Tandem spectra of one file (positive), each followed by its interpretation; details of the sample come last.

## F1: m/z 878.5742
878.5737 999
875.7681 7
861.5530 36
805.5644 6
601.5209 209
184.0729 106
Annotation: Ion formula C45H85NO13P+; adduct and structure open. Class: Glycerophospholipids. Confidence 0.95. tR 5.6 min.
Peaks:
  m/z 878.5737 precursor
  m/z 861.5530 C45H82O13P+
  m/z 184.0729 C5H15NO4P+

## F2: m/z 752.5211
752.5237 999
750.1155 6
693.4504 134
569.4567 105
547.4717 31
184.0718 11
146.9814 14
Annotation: C40H76NNaO8P+; most likely C40H76NO8P as [M+Na]+. No structure assigned. Class: Glycerophospholipids. Confidence 0.98. tR 5.6 min.
Peaks:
  m/z 752.5237 precursor
  m/z 693.4504 C37H67NaO8P+
  m/z 146.9814 C2H5NaO4P+

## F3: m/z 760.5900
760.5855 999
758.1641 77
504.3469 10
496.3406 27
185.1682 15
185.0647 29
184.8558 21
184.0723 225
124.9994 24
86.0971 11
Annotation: [M+H]+ of PC 34:1, C42H82NO8P (rule-based lipid annotation). tR 6.6 min.
Peaks:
  m/z 760.5855 precursor
  m/z 504.3469 C26H51NO6P+
  m/z 496.3406 C24H51NO7P+
  m/z 184.0723 C5H15NO4P+
  m/z 124.9994 C2H6O4P+
  m/z 86.0971 C5H12N+

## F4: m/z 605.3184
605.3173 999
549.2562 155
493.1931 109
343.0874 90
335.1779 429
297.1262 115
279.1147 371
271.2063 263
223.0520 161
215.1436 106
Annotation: Level 3: C33H50O6P2 | [M+H]+ | Bis (2,4-di-tert-butylphenyl) pentaerythritol diphosphite or isomer | CC(C)(C)c1ccc(OP2OCC3(COP(Oc4ccc(C(C)(C)C)cc4C(C)(C)C)OC3)CO2)c(C(C)(C)C)c1. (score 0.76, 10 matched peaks). tR 7.3 min.
Peaks:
  m/z 605.3173 precursor
  m/z 335.1779 C19H28O3P+
  m/z 271.2063 C19H27O+
  m/z 215.1436 C15H19O+

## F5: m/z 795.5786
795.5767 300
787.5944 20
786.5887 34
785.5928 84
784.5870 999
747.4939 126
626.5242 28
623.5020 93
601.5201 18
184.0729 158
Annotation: No annotation. tR 6.4 min.

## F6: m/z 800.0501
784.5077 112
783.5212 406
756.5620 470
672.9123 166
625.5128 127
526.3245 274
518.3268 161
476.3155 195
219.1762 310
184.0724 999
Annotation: No annotation. tR 5.7 min.

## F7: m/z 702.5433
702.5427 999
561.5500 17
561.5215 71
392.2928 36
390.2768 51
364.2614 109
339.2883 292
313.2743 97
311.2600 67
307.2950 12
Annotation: C39H77NO7P+; most likely C39H76NO7P as [M+H]+. No structure assigned. Class: Glycerophospholipids. Confidence 0.99. tR 7.2 min.
Peaks:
  m/z 702.5427 precursor
  m/z 561.5215 C37H69O3+
  m/z 392.2928 C20H43NO4P+
  m/z 390.2768 C20H41NO4P+
  m/z 339.2883 C21H39O3+
  m/z 313.2743 C19H37O3+

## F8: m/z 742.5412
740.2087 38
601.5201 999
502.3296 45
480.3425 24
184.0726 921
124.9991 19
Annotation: Ion formula C41H77NO8P+; adduct and structure open. Class: Glycerophospholipids. Confidence 0.98. tR 6.6 min.
Peaks:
  m/z 601.5201 C39H69O4+
  m/z 502.3296 C26H49NO6P+
  m/z 184.0726 C5H15NO4P+

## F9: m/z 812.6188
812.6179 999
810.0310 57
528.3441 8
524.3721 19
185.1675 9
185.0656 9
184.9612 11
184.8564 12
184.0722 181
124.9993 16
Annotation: [M+H]+ of PC 38:3, C46H86NO8P (rule-based lipid annotation). Only the total of carbons and double bonds is known. tR 7.1 min.
Peaks:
  m/z 812.6179 precursor
  m/z 528.3441 C28H51NO6P+
  m/z 524.3721 C26H55NO7P+
  m/z 184.0722 C5H15NO4P+
  m/z 124.9993 C2H6O4P+

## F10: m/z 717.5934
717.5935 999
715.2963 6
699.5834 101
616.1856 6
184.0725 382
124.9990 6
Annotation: Level 3: SM 35:1;O2 | C40H81N2O6P | [M+H]+. tR 5.8 min.
Peaks:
  m/z 717.5935 precursor
  m/z 699.5834 C40H80N2O5P+
  m/z 184.0725 C5H15NO4P+

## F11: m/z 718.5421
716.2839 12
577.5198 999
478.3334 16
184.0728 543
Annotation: Ion formula C39H77NO8P+; adduct and structure open. Class: Glycerophospholipids. Confidence 0.99. tR 6.9 min.
Peaks:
  m/z 577.5198 C37H69O4+
  m/z 184.0728 C5H15NO4P+

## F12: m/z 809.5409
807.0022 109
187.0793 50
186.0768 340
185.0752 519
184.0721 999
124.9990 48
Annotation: No annotation. tR 6.1 min.

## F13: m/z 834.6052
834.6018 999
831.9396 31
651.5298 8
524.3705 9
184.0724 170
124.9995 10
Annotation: Fragments are those of a phosphatidylcholine. Mass fits PC 40:6, C48H84NO8P, as [M+H]+. Only the total of carbons and double bonds is known. tR 6.8 min.
Peaks:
  m/z 834.6018 precursor
  m/z 184.0724 C5H15NO4P+
  m/z 124.9995 C2H6O4P+

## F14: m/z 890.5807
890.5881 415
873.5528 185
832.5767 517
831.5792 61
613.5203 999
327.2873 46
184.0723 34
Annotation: Ion formula C46H85NO13P+; adduct and structure open. Class: Glycerophospholipids. Confidence 0.98. tR 5.7 min.
Peaks:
  m/z 873.5528 C46H82O13P+
  m/z 327.2873 C20H39O3+

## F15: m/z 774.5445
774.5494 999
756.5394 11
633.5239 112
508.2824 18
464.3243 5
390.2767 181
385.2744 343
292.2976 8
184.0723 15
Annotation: [M+H]+ of PE O-40:8, C45H76NO7P; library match, given at the level the spectrum supports. Class: ether phosphatidylethanolamine. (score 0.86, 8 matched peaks). tR 6.7 min.
Peaks:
  m/z 774.5494 precursor
  m/z 508.2824 C27H43NO6P+
  m/z 385.2744 C25H37O3+
  m/z 292.2976 C20H38N+
  m/z 184.0723 C5H15NO4P+

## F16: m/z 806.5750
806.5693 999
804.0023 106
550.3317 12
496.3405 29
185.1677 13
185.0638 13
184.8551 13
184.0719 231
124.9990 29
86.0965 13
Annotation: PC 38:6, C46H80NO8P, [M+H]+; phosphatidylcholine by its class-specific fragments. Sum composition; the individual chains are not resolved. tR 6.1 min.
Peaks:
  m/z 806.5693 precursor
  m/z 184.0719 C5H15NO4P+
  m/z 124.9990 C2H6O4P+
  m/z 86.0965 C5H12N+

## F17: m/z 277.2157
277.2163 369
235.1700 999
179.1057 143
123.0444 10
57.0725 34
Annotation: C18H29O2+; most likely C18H28O2 as [M+H]+. No structure assigned. Confidence 0.97. tR 5.7 min.
Peaks:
  m/z 277.2163 precursor
  m/z 235.1700 C15H23O2+
  m/z 179.1057 C11H15O2+

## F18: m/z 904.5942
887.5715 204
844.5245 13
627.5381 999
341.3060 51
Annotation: Ion formula C47H87NO13P+; adduct and structure open. Class: Glycerophospholipids. Confidence 0.99. tR 6.1 min.
Peaks:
  m/z 341.3060 C21H41O3+

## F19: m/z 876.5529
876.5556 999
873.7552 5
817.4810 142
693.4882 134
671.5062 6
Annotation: C50H80NNaO8P+; most likely C50H80NO8P as [M+Na]+. No structure assigned. Class: Glycerophospholipids. Confidence 0.91. tR 5.7 min.
Peaks:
  m/z 876.5556 precursor
  m/z 817.4810 C47H71NaO8P+

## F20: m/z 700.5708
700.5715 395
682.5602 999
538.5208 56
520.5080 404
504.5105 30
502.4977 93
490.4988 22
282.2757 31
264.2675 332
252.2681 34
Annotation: [M+H]+ of HexCer 18:1;O2/16:0, C40H77NO8 (rule-based lipid annotation). Double-bond positions are not determined. tR 6.3 min.
Peaks:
  m/z 700.5715 precursor
  m/z 682.5602 C40H76NO7+
  m/z 538.5208 C34H68NO3+
  m/z 520.5080 C34H66NO2+
  m/z 502.4977 C34H64NO+
  m/z 264.2675 C18H34N+

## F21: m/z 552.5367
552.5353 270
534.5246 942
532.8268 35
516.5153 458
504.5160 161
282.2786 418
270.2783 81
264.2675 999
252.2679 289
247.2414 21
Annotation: Fragments are those of a ceramide. Mass fits Cer 18:1;O2/17:0, C35H69NO3, as [M+H]+. Double-bond positions are not determined. tR 7.2 min.
Peaks:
  m/z 552.5353 precursor
  m/z 534.5246 C35H68NO2+
  m/z 516.5153 C35H66NO+
  m/z 504.5160 C34H66NO+
  m/z 282.2786 C18H36NO+
  m/z 270.2783 C17H36NO+
  m/z 264.2675 C18H34N+
  m/z 252.2679 C17H34N+

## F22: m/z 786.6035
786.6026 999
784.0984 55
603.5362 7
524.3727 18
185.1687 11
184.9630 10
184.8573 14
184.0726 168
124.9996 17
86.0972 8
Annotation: Level 3: PC 36:2 | C44H84NO8P | [M+H]+. Only the total of carbons and double bonds is known. tR 6.9 min.
Peaks:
  m/z 786.6026 precursor
  m/z 524.3727 C26H55NO7P+
  m/z 184.0726 C5H15NO4P+
  m/z 124.9996 C2H6O4P+
  m/z 86.0972 C5H12N+

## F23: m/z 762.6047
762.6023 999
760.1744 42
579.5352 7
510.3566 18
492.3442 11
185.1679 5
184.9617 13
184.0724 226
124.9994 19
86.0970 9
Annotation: Lipid: PC 34:0 (C42H84NO8P, [M+H]+). tR 7.1 min.
Peaks:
  m/z 762.6023 precursor
  m/z 510.3566 C25H53NO7P+
  m/z 492.3442 C25H51NO6P+
  m/z 184.0724 C5H15NO4P+
  m/z 124.9994 C2H6O4P+

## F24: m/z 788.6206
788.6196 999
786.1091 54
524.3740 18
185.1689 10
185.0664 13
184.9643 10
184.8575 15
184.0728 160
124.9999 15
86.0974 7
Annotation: Fragments are those of a phosphatidylcholine. Mass fits PC 36:1, C44H86NO8P, as [M+H]+. tR 7.3 min.
Peaks:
  m/z 788.6196 precursor
  m/z 524.3740 C26H55NO7P+
  m/z 184.0728 C5H15NO4P+
  m/z 124.9999 C2H6O4P+
  m/z 86.0974 C5H12N+

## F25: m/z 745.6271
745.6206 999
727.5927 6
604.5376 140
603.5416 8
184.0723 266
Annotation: C42H86N2O6P+; most likely C42H85N2O6P as [M+H]+. No structure assigned. Confidence 0.97. tR 6.9 min.
Peaks:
  m/z 745.6206 precursor
  m/z 184.0723 C5H15NO4P+

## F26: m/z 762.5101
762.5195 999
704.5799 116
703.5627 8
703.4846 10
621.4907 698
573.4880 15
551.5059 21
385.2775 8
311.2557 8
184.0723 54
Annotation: Level 4: C43H73NO8P+. tR 5.8 min.
Peaks:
  m/z 621.4907 C41H65O4+
  m/z 184.0723 C5H15NO4P+

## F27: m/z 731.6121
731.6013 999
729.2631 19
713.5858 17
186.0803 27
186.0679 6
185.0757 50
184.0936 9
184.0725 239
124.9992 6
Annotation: [M+H]+ of SM 36:1;O2, C41H83N2O6P (rule-based lipid annotation). Only the total of carbons and double bonds is known. tR 6.1 min.
Peaks:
  m/z 731.6013 precursor
  m/z 184.0725 C5H15NO4P+

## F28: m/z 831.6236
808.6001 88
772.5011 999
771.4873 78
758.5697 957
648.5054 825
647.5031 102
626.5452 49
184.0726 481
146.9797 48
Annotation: No annotation. tR 6.3 min.

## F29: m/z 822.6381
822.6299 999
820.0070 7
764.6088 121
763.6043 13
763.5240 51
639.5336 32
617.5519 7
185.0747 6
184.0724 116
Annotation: Lipid: PC O-40:5 (C48H88NO7P, [M+H]+). Only the total of carbons and double bonds is known. tR 7.2 min.
Peaks:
  m/z 822.6299 precursor
  m/z 617.5519 C40H73O4+
  m/z 184.0724 C5H15NO4P+

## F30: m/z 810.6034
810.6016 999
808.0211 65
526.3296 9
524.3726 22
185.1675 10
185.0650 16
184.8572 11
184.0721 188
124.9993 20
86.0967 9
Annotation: PC 38:4, C46H84NO8P, [M+H]+; phosphatidylcholine by its class-specific fragments. tR 6.9 min.
Peaks:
  m/z 810.6016 precursor
  m/z 526.3296 C28H49NO6P+
  m/z 524.3726 C26H55NO7P+
  m/z 184.0721 C5H15NO4P+
  m/z 124.9993 C2H6O4P+
  m/z 86.0967 C5H12N+

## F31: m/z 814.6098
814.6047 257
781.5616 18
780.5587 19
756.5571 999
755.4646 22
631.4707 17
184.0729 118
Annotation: No annotation. tR 5.8 min.

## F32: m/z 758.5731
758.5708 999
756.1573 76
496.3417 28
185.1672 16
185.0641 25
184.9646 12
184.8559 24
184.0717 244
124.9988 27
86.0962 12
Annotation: Level 3: PC 34:2 | C42H80NO8P | [M+H]+. Sum composition; the individual chains are not resolved. tR 6.2 min.
Peaks:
  m/z 758.5708 precursor
  m/z 496.3417 C24H51NO7P+
  m/z 184.0717 C5H15NO4P+
  m/z 124.9988 C2H6O4P+
  m/z 86.0962 C5H12N+

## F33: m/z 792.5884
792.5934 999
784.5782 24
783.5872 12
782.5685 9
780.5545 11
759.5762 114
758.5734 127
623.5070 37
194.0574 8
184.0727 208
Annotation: [M+H]+ of PC O-38:6, C46H82NO7P (rule-based lipid annotation). Sum composition; the individual chains are not resolved. tR 6.3 min.
Peaks:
  m/z 792.5934 precursor
  m/z 184.0727 C5H15NO4P+

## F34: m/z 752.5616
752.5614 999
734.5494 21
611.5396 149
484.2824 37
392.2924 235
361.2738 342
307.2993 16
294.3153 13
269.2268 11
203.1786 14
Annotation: Lipid PE O-38:5 (C43H78NO7P, [M+H]+); chains and positions are not fixed. Confidence 0.99. tR 7.4 min.
Peaks:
  m/z 752.5614 precursor
  m/z 734.5494 C43H77NO6P+
  m/z 611.5396 C41H71O3+
  m/z 484.2824 C25H43NO6P+
  m/z 361.2738 C23H37O3+
  m/z 307.2993 C21H39O+
  m/z 203.1786 C15H23+

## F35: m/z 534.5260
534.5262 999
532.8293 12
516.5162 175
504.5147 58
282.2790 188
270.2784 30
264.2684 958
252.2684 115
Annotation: Ion formula C35H68NO2+; adduct and structure open. Confidence 1.00. tR 7.2 min.
Peaks:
  m/z 534.5262 precursor
  m/z 516.5162 C35H66NO+
  m/z 504.5147 C34H66NO+
  m/z 282.2790 C18H36NO+
  m/z 264.2684 C18H34N+
  m/z 252.2684 C17H34N+

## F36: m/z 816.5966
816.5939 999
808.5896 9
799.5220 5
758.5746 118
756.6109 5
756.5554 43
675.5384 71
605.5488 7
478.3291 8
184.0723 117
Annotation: ether phosphatidylcholine; PC O-40:8; C48H82NO7P; [M+H]+. tR 6.6 min.
Peaks:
  m/z 816.5939 precursor
  m/z 675.5384 C45H71O4+
  m/z 605.5488 C39H73O4+
  m/z 184.0723 C5H15NO4P+

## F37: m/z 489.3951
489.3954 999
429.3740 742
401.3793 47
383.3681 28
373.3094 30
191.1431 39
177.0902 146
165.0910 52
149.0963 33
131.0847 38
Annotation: Ion formula C31H53O4+; adduct and structure open. Confidence 0.98. tR 5.8 min.
Peaks:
  m/z 489.3954 precursor
  m/z 429.3740 C29H49O2+
  m/z 401.3793 C28H49O+
  m/z 373.3094 C25H41O2+
  m/z 191.1431 C13H19O+
  m/z 177.0902 C11H13O2+
  m/z 165.0910 C10H13O2+
  m/z 149.0963 C10H13O+
  m/z 131.0847 C10H11+

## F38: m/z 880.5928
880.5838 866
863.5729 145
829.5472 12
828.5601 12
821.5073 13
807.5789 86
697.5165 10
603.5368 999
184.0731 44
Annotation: Ion formula C45H87NO13P+; adduct and structure open. Confidence 1.00. tR 6.1 min.
Peaks:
  m/z 880.5838 precursor
  m/z 184.0731 C5H15NO4P+

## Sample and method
Source: Mus musculus
Study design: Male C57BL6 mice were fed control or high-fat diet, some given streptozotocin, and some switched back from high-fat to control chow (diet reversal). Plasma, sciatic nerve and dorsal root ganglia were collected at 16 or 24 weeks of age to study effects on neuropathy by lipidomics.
Time: 24 weeks of age
Material: plasma
Treatment: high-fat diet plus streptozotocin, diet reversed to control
Strain: C57BL/6
Project: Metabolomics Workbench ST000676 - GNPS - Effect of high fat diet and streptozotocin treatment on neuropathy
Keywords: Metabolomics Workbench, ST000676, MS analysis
